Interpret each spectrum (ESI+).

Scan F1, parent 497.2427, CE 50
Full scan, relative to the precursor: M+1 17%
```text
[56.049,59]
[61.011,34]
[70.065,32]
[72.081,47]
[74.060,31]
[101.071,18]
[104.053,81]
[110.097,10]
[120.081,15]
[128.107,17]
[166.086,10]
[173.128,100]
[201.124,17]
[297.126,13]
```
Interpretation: C23H37N4O6S+; most likely C23H36N4O6S as [M+H]+. No structure assigned. Elutes at 3.6 min.
Candidates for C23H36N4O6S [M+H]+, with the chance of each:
  0.16 CSCCC(NC(=O)C(NC(=O)C(N)C(C)O)C(C)C)C(=O)NC(Cc1ccccc1)C(=O)O (in silico)
  0.84 other

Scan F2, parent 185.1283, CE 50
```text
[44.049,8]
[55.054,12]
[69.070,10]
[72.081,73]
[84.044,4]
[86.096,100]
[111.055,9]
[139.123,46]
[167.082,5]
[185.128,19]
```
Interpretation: Fragment formulas: 139.123 C8H15N2+, 86.096 C5H12N+, 72.081 C4H10N+. Composition C9H17N2O2+; not identified further. Class: Carboxylic acids and derivatives. Elutes at 3.3 min.
Candidates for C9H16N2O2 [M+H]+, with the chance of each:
  0.14 2-(3-cyanopropylamino)-3-methylbutanoic acid, CC(C)C(NCCCC#N)C(=O)O
  0.86 other

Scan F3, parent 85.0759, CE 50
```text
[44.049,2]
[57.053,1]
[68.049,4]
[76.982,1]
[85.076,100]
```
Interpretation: Fragments: 68.049 C4H6N+, 44.049 C2H6N+. Composition C4H9N2+; not identified further. Elutes at 3.1 min.

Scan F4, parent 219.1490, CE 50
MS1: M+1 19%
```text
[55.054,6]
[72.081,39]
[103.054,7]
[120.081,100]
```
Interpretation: Composition C13H19N2O+; not identified further. Elutes at 3.6 min.

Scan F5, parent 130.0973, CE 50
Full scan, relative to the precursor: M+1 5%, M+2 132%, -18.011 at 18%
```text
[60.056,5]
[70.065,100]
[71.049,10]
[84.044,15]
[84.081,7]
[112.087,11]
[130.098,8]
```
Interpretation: C5H12N3O+; most likely C5H11N3O as [M+H]+. No structure assigned. Elutes at 3.8 min.
Candidates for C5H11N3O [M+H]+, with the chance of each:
  0.30 4-guanidinobutanal, N=C(N)NCCCC=O
  0.15 2-hydroxypyrrolidine-1-carboximidamide, N=C(N)N1CCCC1O
  0.55 other

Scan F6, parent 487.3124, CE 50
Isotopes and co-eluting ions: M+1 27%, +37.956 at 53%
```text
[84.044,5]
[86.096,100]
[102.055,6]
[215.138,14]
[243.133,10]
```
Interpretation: Composition C23H43N4O7+; not identified further. Elutes at 3.3 min.

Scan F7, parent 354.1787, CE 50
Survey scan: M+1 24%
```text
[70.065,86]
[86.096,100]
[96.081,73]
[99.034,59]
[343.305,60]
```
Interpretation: C15H29KN3O4+; most likely C15H29N3O4 as [M+K]+. No structure assigned. Another ion of the same compound would help confirm this. Elutes at 3.5 min.

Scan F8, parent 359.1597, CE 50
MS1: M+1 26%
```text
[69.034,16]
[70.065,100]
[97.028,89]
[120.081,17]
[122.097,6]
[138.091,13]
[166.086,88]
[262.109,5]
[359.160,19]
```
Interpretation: C19H23N2O5+; most likely C19H22N2O5 as [M+H]+. No structure assigned. Class: Carboxylic acids and derivatives. Elutes at 3.4 min.

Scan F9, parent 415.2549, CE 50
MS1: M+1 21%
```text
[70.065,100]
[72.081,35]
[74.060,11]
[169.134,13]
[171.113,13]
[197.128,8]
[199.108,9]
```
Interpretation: C19H35N4O6+; most likely C19H34N4O6 as [M+H]+. No structure assigned. Class: Polypeptides. Elutes at 3.2 min.
Candidates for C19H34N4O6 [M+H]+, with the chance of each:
  0.21 CC(C)C(NC(=O)C(NC(=O)C1CCCN1C(=O)C(N)C(C)O)C(C)C)C(=O)O (in silico)
  0.79 other

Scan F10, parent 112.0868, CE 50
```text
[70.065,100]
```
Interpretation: Composition C5H10N3+; not identified further. May be an in-source fragment. Elutes at 3.8 min.

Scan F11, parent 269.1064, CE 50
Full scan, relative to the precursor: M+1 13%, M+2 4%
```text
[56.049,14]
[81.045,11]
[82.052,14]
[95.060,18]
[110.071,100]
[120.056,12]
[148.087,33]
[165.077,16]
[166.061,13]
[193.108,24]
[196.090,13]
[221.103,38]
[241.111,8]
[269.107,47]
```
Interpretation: C11H17N4O2S+; most likely C11H16N4O2S as [M+H]+. No structure assigned. Class: Carboxylic acids and derivatives. Elutes at 3.3 min.
Candidates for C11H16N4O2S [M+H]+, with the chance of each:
  0.17 CSCCC1NC(=O)C(Cc2cnc[nH]2)NC1=O (in silico)
  0.83 other

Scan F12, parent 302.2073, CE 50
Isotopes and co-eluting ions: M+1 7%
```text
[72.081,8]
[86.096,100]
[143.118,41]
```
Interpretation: Peaks explained: 143.118 C7H15N2O+, 86.096 C5H12N+, 72.081 C4H10N+. C14H28N3O4+; most likely C14H27N3O4 as [M+H]+. No structure assigned. Elutes at 3.6 min.
Candidates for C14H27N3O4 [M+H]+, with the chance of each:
  0.17 Gly-Ile-Ile, CCC(C)C(NC(=O)C(NC(=O)CN)C(C)CC)C(=O)O
  0.05 Gly-Leu-Ile, CCC(C)C(NC(=O)C(CC(C)C)NC(=O)CN)C(=O)O
  0.04 Gly-Ile-Leu, CCC(C)C(NC(=O)CN)C(=O)NC(CC(C)C)C(=O)O
  0.74 other

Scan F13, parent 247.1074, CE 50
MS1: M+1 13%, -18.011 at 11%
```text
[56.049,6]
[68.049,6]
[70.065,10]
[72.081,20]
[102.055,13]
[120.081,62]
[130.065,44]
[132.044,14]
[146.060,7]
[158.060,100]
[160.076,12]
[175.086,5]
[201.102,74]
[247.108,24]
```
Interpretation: C13H15N2O3+; most likely C13H14N2O3 as [M+H]+. No structure assigned. Elutes at 3.6 min.
Candidates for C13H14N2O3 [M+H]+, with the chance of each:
  0.15 CC1NC(C(=O)O)CC12C(=O)Nc1ccccc12 (in silico)
  0.85 other

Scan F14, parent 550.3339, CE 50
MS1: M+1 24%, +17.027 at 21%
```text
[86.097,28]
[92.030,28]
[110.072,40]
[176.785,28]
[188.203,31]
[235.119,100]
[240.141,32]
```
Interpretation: Not annotated. Elutes at 3.6 min.

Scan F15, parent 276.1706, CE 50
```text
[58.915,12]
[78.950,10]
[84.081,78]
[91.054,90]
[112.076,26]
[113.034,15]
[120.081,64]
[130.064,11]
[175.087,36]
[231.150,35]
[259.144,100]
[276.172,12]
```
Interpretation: C15H22N3O2+; most likely C15H21N3O2 as [M+H]+. No structure assigned. Class: Carboxylic acids and derivatives. Elutes at 3.3 min.
Candidates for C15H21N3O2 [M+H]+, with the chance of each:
  0.17 3-(4-aminobutyl)-6-benzylpiperazine-2,5-dione, NCCCCC1NC(=O)C(Cc2ccccc2)NC1=O
  0.05 CC(C)(N)CC1NC(=O)C(Cc2ccccc2)NC1=O (in silico)
  0.78 other

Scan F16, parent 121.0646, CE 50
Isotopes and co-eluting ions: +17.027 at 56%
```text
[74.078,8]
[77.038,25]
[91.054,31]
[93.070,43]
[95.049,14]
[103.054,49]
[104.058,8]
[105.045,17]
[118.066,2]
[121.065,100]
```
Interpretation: Composition C8H9O+; not identified further. Elutes at 3.6 min.

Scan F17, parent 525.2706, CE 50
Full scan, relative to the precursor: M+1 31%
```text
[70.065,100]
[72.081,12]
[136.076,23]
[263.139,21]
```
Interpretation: Composition C28H37N4O6+; not identified further. Class: Carboxylic acids and derivatives. Elutes at 3.0 min.
Candidates, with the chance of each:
  0.08 CC(C)C(NC(=O)C(N)Cc1ccc(O)cc1)C(=O)N1CCCC1C(=O)NC(Cc1ccccc1)C(=O)O as [M+H]+ (in silico)
  0.04 Prolylyphenylalanine, O=C(O)C(Cc1ccccc1)NC(=O)C1CCCN1 as [2M+H]+
  0.88 other

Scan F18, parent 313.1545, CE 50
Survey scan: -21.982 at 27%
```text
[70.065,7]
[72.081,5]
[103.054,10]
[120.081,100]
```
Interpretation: [M+H]+ of C18H20N2O3: Phe-Phe, NC(Cc1ccccc1)C(=O)NC(Cc1ccccc1)C(=O)O, or an isomer much like it. Class: Carboxylic acids and derivatives. Elutes at 3.4 min.
Candidates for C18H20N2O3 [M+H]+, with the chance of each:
  0.47 Phe-Phe, NC(Cc1ccccc1)C(=O)NC(Cc1ccccc1)C(=O)O
  0.53 other

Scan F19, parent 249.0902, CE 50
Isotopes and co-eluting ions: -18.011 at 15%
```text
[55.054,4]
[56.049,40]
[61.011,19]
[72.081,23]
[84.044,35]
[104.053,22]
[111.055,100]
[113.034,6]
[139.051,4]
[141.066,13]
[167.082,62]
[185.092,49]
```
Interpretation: Main product ions: 185.092 C8H13N2O3+, 167.082 C8H11N2O2+, 111.055 C5H7N2O+. Ion formula probably C9H17N2O4S+. Elutes at 3.3 min.

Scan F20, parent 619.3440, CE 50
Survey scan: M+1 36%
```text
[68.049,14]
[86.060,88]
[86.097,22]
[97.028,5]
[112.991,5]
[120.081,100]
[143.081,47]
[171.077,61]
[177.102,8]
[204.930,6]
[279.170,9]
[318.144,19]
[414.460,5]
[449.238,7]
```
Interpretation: Assigned ions: 171.077 C7H11N2O3+, 120.081 C8H10N+, 86.060 C4H8NO+. C30H47N6O8+; most likely C30H46N6O8 as [M+H]+. No structure assigned. Class: Carboxylic acids and derivatives. Elutes at 3.3 min.
Candidates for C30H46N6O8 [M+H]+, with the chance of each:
  0.10 CC(C)CC(NC(=O)C(Cc1ccccc1)NC(=O)CNC(=O)C1CC(O)CN1C(=O)C(CC(C)C)NC(=O)CN)C(=O)O (in silico)
  0.90 other

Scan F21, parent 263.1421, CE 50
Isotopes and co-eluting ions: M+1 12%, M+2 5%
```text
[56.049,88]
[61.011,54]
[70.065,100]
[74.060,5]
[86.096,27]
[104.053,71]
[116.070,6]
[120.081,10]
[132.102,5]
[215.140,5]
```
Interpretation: Peaks explained: 104.053 C4H10NS+, 70.065 C4H8N+, 56.049 C3H6N+. Composition C11H23N2O3S+; not identified further. Class: Carboxylic acids and derivatives. Elutes at 3.2 min.

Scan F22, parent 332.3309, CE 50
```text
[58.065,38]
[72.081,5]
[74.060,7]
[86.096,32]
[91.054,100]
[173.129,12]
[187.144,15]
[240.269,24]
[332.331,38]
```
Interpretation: Fragments: 91.054 C7H7+, 58.065 C3H8N+. [M]+ of C23H42N: Benzyl-dimethyl-tetradecylammonium, CCCCCCCCCCCCCC[N+](C)(C)Cc1ccccc1, or an isomer much like it. Class: Benzene and substituted derivatives. Elutes at 3.2 min.
Candidates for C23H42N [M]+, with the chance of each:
  0.91 Benzyl-dimethyl-tetradecylammonium, CCCCCCCCCCCCCC[N+](C)(C)Cc1ccccc1
  0.09 other

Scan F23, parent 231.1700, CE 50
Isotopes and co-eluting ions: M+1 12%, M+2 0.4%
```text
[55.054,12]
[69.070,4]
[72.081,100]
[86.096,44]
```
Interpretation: Fragment formulas: 86.096 C5H12N+, 72.081 C4H10N+, 69.070 C5H9+, 55.054 C4H7+. C11H23N2O3+; most likely C11H22N2O3 as [M+H]+. No structure assigned. Class: Carboxylic acids and derivatives. Elutes at 3.7 min.
Candidates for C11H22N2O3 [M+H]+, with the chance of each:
  0.08 Valylleucine, CC(C)CC(NC(=O)C(N)C(C)C)C(=O)O
  0.05 ValylIsoleucine, CCC(C)C(NC(=O)C(N)C(C)C)C(=O)O
  0.87 other

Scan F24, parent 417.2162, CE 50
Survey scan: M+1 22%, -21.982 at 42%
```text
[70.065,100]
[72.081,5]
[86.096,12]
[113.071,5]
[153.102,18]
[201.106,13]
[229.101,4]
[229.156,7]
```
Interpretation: C18H33N4O5S+; most likely C18H32N4O5S as [M+H]+. No structure assigned. Class: Polypeptides. Elutes at 3.4 min.

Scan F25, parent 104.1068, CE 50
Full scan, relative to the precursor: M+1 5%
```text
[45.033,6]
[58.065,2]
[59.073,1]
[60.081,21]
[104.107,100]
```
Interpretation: Composition C5H14NO+; not identified further. Class: Organonitrogen compounds. Elutes at 3.5 min.

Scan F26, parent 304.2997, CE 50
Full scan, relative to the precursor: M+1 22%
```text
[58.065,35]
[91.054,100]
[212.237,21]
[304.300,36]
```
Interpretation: Composition C21H38N+; not identified further. Class: Benzene and substituted derivatives. Elutes at 3.2 min.

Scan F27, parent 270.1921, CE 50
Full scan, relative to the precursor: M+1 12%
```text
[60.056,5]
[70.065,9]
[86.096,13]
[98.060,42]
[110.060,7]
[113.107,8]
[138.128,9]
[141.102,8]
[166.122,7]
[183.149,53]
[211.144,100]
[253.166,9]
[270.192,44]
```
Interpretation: Peaks explained: 211.144 C11H19N2O2+, 183.149 C10H19N2O+. Composition C12H24N5O2+; not identified further. Class: Carboxylic acids and derivatives. Elutes at 3.7 min.

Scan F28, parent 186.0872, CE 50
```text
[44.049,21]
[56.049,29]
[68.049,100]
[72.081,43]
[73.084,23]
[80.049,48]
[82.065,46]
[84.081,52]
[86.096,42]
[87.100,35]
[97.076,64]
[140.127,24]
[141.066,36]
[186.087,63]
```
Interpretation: Composition C7H12N3O3+; not identified further. Elutes at 3.3 min.
Candidates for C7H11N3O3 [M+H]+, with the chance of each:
  0.19 6-hydroxy-7-oxo-1,6-diazabicyclo[3.2.1]octane-2-carboxamide, NC(=O)C1CCC2CN1C(=O)N2O
  0.06 O=NCC1CCC2CN1C(=O)N2O
  0.05 2-oxo-3-oxa-1,4-diazabicyclo[3.3.1]nonane-8-carboxamide, NC(=O)C1CCC2CN1C(=O)ON2
  0.70 other

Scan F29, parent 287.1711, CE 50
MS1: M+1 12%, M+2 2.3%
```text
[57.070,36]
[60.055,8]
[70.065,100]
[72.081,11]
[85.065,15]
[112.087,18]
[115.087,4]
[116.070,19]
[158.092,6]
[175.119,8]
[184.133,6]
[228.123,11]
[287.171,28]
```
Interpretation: Level 3: related to the [M+H]+ ion of Arg-C5:0, CCCCC(=O)NC(CCCNC(=N)N)C(=O)O, with +CO (+27.9949 Da). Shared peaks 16, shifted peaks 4. That gives C12H22N4O4 ([M+H]+). Treat the relationship as a lead only. Elutes at 3.1 min.

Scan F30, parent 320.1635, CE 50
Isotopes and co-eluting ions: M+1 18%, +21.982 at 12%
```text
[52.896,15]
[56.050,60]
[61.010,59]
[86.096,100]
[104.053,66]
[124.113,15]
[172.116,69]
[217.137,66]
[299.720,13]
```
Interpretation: C13H26N3O4S+; most likely C13H25N3O4S as [M+H]+. No structure assigned. Class: Carboxylic acids and derivatives. Elutes at 3.1 min.
Candidates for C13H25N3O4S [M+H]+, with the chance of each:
  0.35 Met-Ile-Gly, CCC(C)C(NC(=O)C(N)CCSC)C(=O)NCC(=O)O
  0.08 Met-Leu-Gly, CSCCC(N)C(=O)NC(CC(C)C)C(=O)NCC(=O)O
  0.57 other

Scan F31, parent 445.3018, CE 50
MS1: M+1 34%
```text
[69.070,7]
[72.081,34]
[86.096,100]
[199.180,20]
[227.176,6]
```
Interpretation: C21H41N4O6+; most likely C21H40N4O6 as [M+H]+. No structure assigned. Elutes at 3.4 min.

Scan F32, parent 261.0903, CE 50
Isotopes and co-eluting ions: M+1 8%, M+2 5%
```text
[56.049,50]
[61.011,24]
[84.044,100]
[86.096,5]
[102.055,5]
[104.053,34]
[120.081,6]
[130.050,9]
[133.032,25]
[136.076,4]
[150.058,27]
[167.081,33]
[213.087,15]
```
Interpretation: Fragment formulas: 104.053 C4H10NS+, 84.044 C4H6NO+. Tentative: PyroGlu-Met (C10H16N2O4S, [M+H]+), CSCCC(NC(=O)C1CCC(=O)N1)C(=O)O, or a close isomer. Belongs to Carboxylic acids and derivatives. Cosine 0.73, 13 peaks. Elutes at 3.0 min.

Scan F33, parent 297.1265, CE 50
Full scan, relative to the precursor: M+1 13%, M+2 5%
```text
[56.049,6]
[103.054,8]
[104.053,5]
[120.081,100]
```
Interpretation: [M+H]+ of H-Phe-Met-OH (C14H20N2O3S); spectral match. CSCCC(NC(=O)C(N)Cc1ccccc1)C(=O)O. (Organic acids and derivatives > Carboxylic acids and derivatives). Elutes at 3.4 min.

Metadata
Instrument: Thermo Orbitrap Exploris 240
Run type: pooled QC
Sample: material: Bacterial cells
Project: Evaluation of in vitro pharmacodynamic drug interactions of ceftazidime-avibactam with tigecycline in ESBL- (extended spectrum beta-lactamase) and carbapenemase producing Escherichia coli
